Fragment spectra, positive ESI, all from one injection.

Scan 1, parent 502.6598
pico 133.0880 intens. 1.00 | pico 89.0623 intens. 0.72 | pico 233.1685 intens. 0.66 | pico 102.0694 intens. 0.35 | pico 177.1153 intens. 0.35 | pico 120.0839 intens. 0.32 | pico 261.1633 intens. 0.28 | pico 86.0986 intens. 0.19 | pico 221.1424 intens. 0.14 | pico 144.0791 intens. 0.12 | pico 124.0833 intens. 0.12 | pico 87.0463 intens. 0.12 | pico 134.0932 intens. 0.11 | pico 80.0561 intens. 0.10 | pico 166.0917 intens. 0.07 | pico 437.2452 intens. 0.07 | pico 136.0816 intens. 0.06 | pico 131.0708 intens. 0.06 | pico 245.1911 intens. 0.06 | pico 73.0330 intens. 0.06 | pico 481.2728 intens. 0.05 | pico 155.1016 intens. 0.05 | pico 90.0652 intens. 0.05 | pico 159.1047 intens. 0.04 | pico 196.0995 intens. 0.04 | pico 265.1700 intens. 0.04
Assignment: No confident match or formula. Elutes at 270 s.

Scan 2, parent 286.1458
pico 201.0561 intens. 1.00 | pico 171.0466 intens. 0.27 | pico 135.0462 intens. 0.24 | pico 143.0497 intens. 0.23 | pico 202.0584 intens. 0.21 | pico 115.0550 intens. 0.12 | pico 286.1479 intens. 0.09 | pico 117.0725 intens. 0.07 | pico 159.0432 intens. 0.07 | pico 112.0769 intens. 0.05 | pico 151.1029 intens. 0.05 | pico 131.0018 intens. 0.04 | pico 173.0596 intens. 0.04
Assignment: Level 2: Piperine | C17H19NO3 | [M+H]+ | O=C(C=CC=Cc1ccc2c(c1)OCO2)N1CCCCC1 No standard was run, so an isomer is possible. Compound class: Alkaloids and derivatives. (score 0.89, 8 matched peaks). Elutes at 342 s.
Peak assignments: 112.0769 = C6H10NO+ | 115.0550 = C9H7+ | 135.0462 = C8H7O2+ | 143.0497 = C10H7O+ | 171.0466 = C11H7O2+ | 173.0596 = C11H9O2+ | 201.0561 = C12H9O3+ (loss of C5H11N) | 286.1479 = C17H20NO3+ (precursor)

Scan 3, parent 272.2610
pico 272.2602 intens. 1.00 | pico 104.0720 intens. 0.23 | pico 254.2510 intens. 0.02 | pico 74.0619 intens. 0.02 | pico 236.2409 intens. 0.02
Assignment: Composition C16H34NO2+; not identified further. Elutes at 334 s.
Chance of each structure for C16H33NO2 [M+H]+: 2-(Dodecyldimethylammonio)acetate, CCCCCCCCCCCC[N+](C)(C)CC(=O)[O-], p=18% | other, p=82%
Peak assignments: 74.0619 = C3H8NO+ | 104.0720 = C4H10NO2+ | 236.2409 = C16H30N+ (loss of 2 H2O) | 254.2510 = C16H32NO+ (loss of H2O) | 272.2602 = C16H34NO2+ (precursor)

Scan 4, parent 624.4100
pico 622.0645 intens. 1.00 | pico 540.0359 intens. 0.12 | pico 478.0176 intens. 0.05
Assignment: Not annotated. Elutes at 260 s.

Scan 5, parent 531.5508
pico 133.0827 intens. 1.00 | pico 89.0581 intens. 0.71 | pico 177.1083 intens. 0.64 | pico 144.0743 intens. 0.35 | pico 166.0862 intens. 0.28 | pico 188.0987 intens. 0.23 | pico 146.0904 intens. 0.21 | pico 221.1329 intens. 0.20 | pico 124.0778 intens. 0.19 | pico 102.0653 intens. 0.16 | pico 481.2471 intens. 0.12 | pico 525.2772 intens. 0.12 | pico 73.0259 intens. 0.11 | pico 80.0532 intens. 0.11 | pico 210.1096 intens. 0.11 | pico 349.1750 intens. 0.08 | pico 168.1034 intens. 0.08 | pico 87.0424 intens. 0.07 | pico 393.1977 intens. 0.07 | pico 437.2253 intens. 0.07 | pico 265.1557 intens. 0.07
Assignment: No annotation. Elutes at 286 s.

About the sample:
Source: Homo sapiens
Acquired on: maXis
Preparation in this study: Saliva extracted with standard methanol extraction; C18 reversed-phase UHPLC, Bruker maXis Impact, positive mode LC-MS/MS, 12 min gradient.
Extract: methanol
Treatment: before tooth brushing
Material: saliva
Time: time point 1
Title: SEED - Saliva Metabolomics
